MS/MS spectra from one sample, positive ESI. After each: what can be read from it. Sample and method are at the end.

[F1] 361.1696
DOMINANT (20-100%):
86.0964 [C5H12N+]; 72.0810 [C4H10N+]; 120.0656 [C4H10NO3+]; 187.1442 [C9H19N2O2+]; 173.1285 [C8H17N2O2+]; 200.1396 [C9H18N3O2+]
INTERMEDIATE (5-20%):
84.0444 [C4H6NO+]; 215.1389 [C10H19N2O3+]; 102.0549 [C4H8NO2+]; 118.0862 [C5H12NO2+]
ID: Ion C14H25N4O7+, likely [M+H]+ of C14H24N4O7; structure open. It comes off at 0.5 min.

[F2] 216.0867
DOMINANT (20-100%):
116.0707 [C5H10NO2+]; 72.0810 [C4H10N+]; 170.0812 [C8H12NO3+ (CH2O2 lost)]; 76.0395 [C2H6NO2+]; 180.0656 [C9H10NO3+ (2 H2O lost)]; 113.0597 [C6H9O2+]; 152.0706 [C8H10NO2+ (CH2O2 + H2O lost)]; 70.0654 [C4H8N+]; 71.0494 [C4H7O+]; 198.0763 [C9H12NO4+ (H2O lost)]
ID: Ion formula C9H14NO5+; adduct and structure open. Likely class: Carboxylic acids and derivatives. It comes off at 0.7 min.

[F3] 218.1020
DOMINANT (20-100%):
72.0810 [C4H10N+]; 86.0965 [C5H12N+]; 74.0603 [C3H8NO+]; 60.0448 [C2H6NO+]; 119.0162; 173.1284; 132.1021 [C6H14NO2+ (C3H2O3 lost)]; 146.0600 [C9H8NO+ (H8O4 lost)]; 120.0809 [C8H10N+ (CH6O5 lost)]; 172.0968 [C8H14NO3+ (CH2O2 lost)]
ID: Ion C9H16NO5+, likely [M+H]+ of C9H15NO5; structure open. Likely class: Carboxylic acids and derivatives. It comes off at 1.1 min.
Candidates for C9H15NO5 [M+H]+, with the chance of each: 0.06 O=C(O)CCCCCC(=O)NCC(=O)O (in silico); 0.04 2-(3-carboxypropanoylamino)-3-methylbutanoic acid, CC(C)C(NC(=O)CCC(=O)O)C(=O)O; 0.90 none of these

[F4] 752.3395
DOMINANT (20-100%):
102.0550 [C4H8NO2+]; 86.0965 [C5H12N+]; 199.0716 [C8H11N2O4+]; 157.0606 [C6H9N2O3+]; 286.1026 [C11H16N3O6+]; 217.0821 [C8H13N2O5+]; 259.0918 [C10H15N2O6+]; 328.1127; 173.1285 [C8H17N2O2+]; 241.0818 [C10H13N2O5+]
ID: Precursor ion composition C32H54N3O17+; no structure assigned. It comes off at 1.1 min.

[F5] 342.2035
DOMINANT (20-100%):
70.0654 [C4H8N+]; 342.2021 [C16H28N3O5+ precursor]; 229.1543 [C11H21N2O3+]; 110.0713 [C5H8N3+]; 86.0964 [C5H12N+]; 185.0921 [C8H13N2O3+]; 309.1432; 254.1858 [C13H24N3O2+ (C3H4O3 lost)]; 72.0810 [C4H10N+]
INTERMEDIATE (5-20%):
296.1958 [C15H26N3O3+ (CH2O2 lost)]
ID: Ion C16H28N3O5+, likely [M+H]+ of C16H27N3O5; structure open. It comes off at 1.2 min.

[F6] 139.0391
DOMINANT (20-100%):
97.0284 [C5H5O2+ (C2H2O lost)]; 116.9661; 67.0545 [C5H7+ (C2O3 lost)]; 95.0490 [C6H7O+ (CO2 lost)]
INTERMEDIATE (5-20%):
139.0407; 121.0286 [C7H5O2+ (H2O lost)]; 55.0183 [C3H3O+ (C4H4O2 lost)]; 93.0699; 98.0317; 56.9653
ID: Ion formula C7H7O3+; adduct and structure open. It comes off at 1.6 min.

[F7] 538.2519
DOMINANT (20-100%):
247.1067; 136.0759 [C8H10NO+]; 102.0549 [C4H8NO2+]; 246.1232 [C13H16N3O2+]; 203.1030 [C8H15N2O4+]; 70.0653 [C4H8N+]; 120.0808 [C8H10N+]; 229.1180 [C10H17N2O4+]; 84.0444 [C4H6NO+]; 264.1336 [C13H18N3O3+]
ID: Ion C24H36N5O9+, likely [M+H]+ of C24H35N5O9; structure open. Likely class: Polypeptides. It comes off at 1.9 min.
Candidates for C24H35N5O9 [M+H]+, with the chance of each: 0.21 CC(C)C(NC(=O)C(CCC(=O)O)NC(=O)C(Cc1ccc(O)cc1)NC(=O)C(N)CCC(N)=O)C(=O)O (in silico); 0.79 none of these

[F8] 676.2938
DOMINANT (20-100%):
361.1716; 70.0654 [C4H8N+]; 185.0922 [C8H13N2O3+]; 58.0655 [C3H8N+]; 157.0971 [C7H13N2O2+]; 159.0764 [C6H11N2O3+]
INTERMEDIATE (5-20%):
177.0871 [C6H13N2O4+]; 216.1018 [C13H14NO2+]; 362.1746; 167.0815 [C8H11N2O2+]
ID: Ion C30H42N7O11+, likely [M+H]+ of C30H41N7O11; structure open. Likely class: Polypeptides. It comes off at 1.9 min.

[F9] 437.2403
DOMINANT (20-100%):
86.0964 [C5H12N+]; 120.0808 [C8H10N+]; 233.1645 [C14H21N2O+]; 437.2354 [C21H33N4O6+ precursor]; 70.0654 [C4H8N+]; 159.0764 [C6H11N2O3+]; 261.1592 [C15H21N2O2+]
INTERMEDIATE (5-20%):
72.0810 [C4H10N+]; 306.1435 [C15H20N3O4+]; 110.0713 [C5H8N3+]
ID: Ion C21H33N4O6+, likely [M+H]+ of C21H32N4O6; structure open. Likely class: Polypeptides. It comes off at 2.2 min.
Candidates for C21H32N4O6 [M+H]+, with the chance of each: 0.13 CC(C)CC(NC(=O)C(N)Cc1ccccc1)C(=O)NC(C)C(=O)NC(CO)C(=O)O (in silico); 0.04 CCC(C)C(NC(=O)C(N)Cc1ccccc1)C(=O)NC(C)C(=O)NC(CO)C(=O)O (in silico); 0.83 none of these

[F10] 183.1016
DOMINANT (20-100%):
137.0963 [C9H13O+ (CH2O2 lost)]; 165.0909 [C10H13O2+ (H2O lost)]; 109.1012 [C8H13+ (C2H2O3 lost)]; 142.1227
INTERMEDIATE (5-20%):
95.0855 [C7H11+ (C3H4O3 lost)]; 95.0491 [C6H7O+ (C4H8O2 lost)]; 113.9638; 124.0758; 131.9743; 67.0544 [C5H7+]
ID: Formula only (level 4): ion C10H15O3+; adduct uncertain. It comes off at 2.2 min.

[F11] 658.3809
DOMINANT (20-100%):
216.0979 [C8H14N3O4+]; 329.1814; 217.1184
INTERMEDIATE (5-20%):
105.0659 [C3H9N2O2+]; 70.0654 [C4H8N+]; 86.0965 [C5H12N+]; 442.2664; 60.0448 [C2H6NO+]; 181.0609 [C8H9N2O3+]; 330.1820
ID: Ion C29H52N7O10+, likely [M+H]+ of C29H51N7O10; structure open. It comes off at 2.3 min.

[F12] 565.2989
DOMINANT (20-100%):
221.1284 [C12H17N2O2+]; 86.0965 [C5H12N+]; 306.1439 [C15H20N3O4+]; 249.1230 [C13H17N2O3+]; 377.1819 [C18H25N4O5+]; 120.0808 [C8H10N+]; 189.1235 [C8H17N2O3+]
INTERMEDIATE (5-20%):
74.0602 [C3H8NO+]; 101.0710 [C4H9N2O+]; 205.0973 [C11H13N2O2+]
ID: Ion C26H41N6O8+, likely [M+H]+ of C26H40N6O8; structure open. Likely class: Polypeptides. It comes off at 2.3 min.

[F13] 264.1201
DOMINANT (20-100%):
264.1203 [C12H19NNaO4+ precursor]
INTERMEDIATE (5-20%):
120.0809 [C8H10N+]; 70.0654 [C4H8N+]; 86.0965 [C5H12N+]; 247.1514; 208.1245; 207.1017 [C12H15O3+ (H4NNaO lost)]; 207.1199; 182.0498; 72.0810 [C4H10N+]
ID: Ion formula C12H19NNaO4+; adduct and structure open. Likely class: Carboxylic acids and derivatives. This ion alone may not settle the call. It comes off at 2.5 min.

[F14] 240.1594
DOMINANT (20-100%):
123.1170 [C9H15+]; 76.0395 [C2H6NO2+]; 139.1120 [C9H15O+]; 167.1067 [C10H15O2+ (C3H7NO lost)]; 121.1013 [C9H13+]; 240.1594 [C13H22NO3+ precursor]; 69.0702 [C5H9+]; 137.1327 [C10H17+]; 81.0700 [C6H9+]; 172.0969 [C8H14NO3+ (C5H8 lost)]
ID: Ion C13H22NO3+, likely [M+H]+ of C13H21NO3; structure open. Likely class: Carboxylic acids and derivatives. It comes off at 2.6 min.
Candidates for C13H21NO3 [M+H]+, with the chance of each: 0.16 CC(C)=CCCC(C)=CCC(=O)NCC(=O)O (in silico); 0.84 none of these

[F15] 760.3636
DOMINANT (20-100%):
101.0709 [C4H9N2O+]; 358.1356; 544.2156; 84.0444 [C4H6NO+]; 230.0769 [C8H12N3O5+]; 72.0810 [C4H10N+]; 159.0938; 86.0965 [C5H12N+]; 70.0654 [C4H8N+]
INTERMEDIATE (5-20%):
247.1077 [C13H15N2O3+]
ID: Ion C34H50N9O11+, likely [M+H]+ of C34H49N9O11; structure open. Likely class: Polypeptides. It comes off at 2.7 min.
Candidates for C34H49N9O11 [M+H]+, with the chance of each: 0.20 CC(C)C(NC(=O)C(NC(=O)C(Cc1c[nH]c2ccccc12)NC(=O)C(CCC(N)=O)NC(=O)C(CC(=O)O)NC(=O)C(N)CC(N)=O)C(C)C)C(=O)O (in silico); 0.80 none of these

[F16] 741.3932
DOMINANT (20-100%):
70.0654 [C4H8N+]; 284.1388 [C16H18N3O2+]; 187.1078 [C8H15N2O3+]; 371.1713; 256.1460; 125.0710 [C6H9N2O+]; 557.2715
INTERMEDIATE (5-20%):
274.1402; 555.2922; 130.0653 [C9H8N+]
ID: Ion C36H53N8O9+, likely [M+H]+ of C36H52N8O9; structure open. Likely class: Polypeptides. It comes off at 2.8 min.

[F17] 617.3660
DOMINANT (20-100%):
86.0965 [C5H12N+]; 187.1080 [C8H15N2O3+]; 318.1808 [C17H24N3O3+]; 205.0974 [C11H13N2O2+]; 177.1024 [C10H13N2O+]; 70.0654 [C4H8N+]
INTERMEDIATE (5-20%):
319.1841; 120.0808 [C8H10N+]; 273.1590 [C16H21N2O2+]; 148.0041
ID: Ion C31H49N6O7+, likely [M+H]+ of C31H48N6O7; structure open. Likely class: Polypeptides. It comes off at 3.1 min.

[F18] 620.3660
DOMINANT (20-100%):
120.0809 [C8H10N+]; 233.1648 [C14H21N2O+]; 86.0965 [C5H12N+]; 261.1594 [C15H21N2O2+]; 390.2025 [C20H28N3O5+]; 215.1391 [C10H19N2O3+]; 118.0863 [C5H12NO2+]
INTERMEDIATE (5-20%):
243.1336 [C11H19N2O4+]; 234.1681; 197.1288 [C10H17N2O2+]
ID: Ion C31H50N5O8+, likely [M+H]+ of C31H49N5O8; structure open. It comes off at 3.1 min.
Candidates for C31H49N5O8 [M+H]+, with the chance of each: 0.11 CCC(C)C(NC(=O)C(N)Cc1ccccc1)C(=O)NC(CCC(=O)O)C(=O)NC(C(=O)NC(C(=O)O)C(C)C)C(C)CC (in silico); 0.03 CC(C)CC(NC(=O)C(N)Cc1ccccc1)C(=O)NC(CCC(=O)O)C(=O)NC(CC(C)C)C(=O)NC(C(=O)O)C(C)C (in silico); 0.03 CCC(C)C(NC(=O)C(CCC(=O)O)NC(=O)C(CC(C)C)NC(=O)C(N)Cc1ccccc1)C(=O)NC(C(=O)O)C(C)C (in silico); 0.83 none of these

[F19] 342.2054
DOMINANT (20-100%):
300.1950 [C19H26NO2+ (C2H2O lost)]; 301.1991
INTERMEDIATE (5-20%):
342.2067 [C21H28NO3+ precursor]; 161.1324 [C12H17+]; 147.1169 [C11H15+]
MINOR (0-5%):
135.1170 [C10H15+]; 109.1012; 149.1326; 95.0853; 81.0701
ID: Ion formula C21H28NO3+; adduct and structure open. It comes off at 4.1 min.

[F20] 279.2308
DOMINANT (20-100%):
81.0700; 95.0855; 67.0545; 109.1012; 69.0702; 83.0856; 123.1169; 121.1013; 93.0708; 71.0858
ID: No annotation. It comes off at 4.6 min.

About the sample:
Species: Mus musculus
Instrument: Q-Exactive
Preparation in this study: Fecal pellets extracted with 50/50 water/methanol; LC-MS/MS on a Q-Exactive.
This injection: medium: high-fat diet; setting: On counter; extract: 50/50 water/methanol; material: feces; cage: 7; genotype: LDLR knockout; latitude and longitude as deposited: 32.84 N, 117.26 W; dose: 6 weeks; time: collection 11; treatment: room air control
Study: Mouse Fecal Metabolites
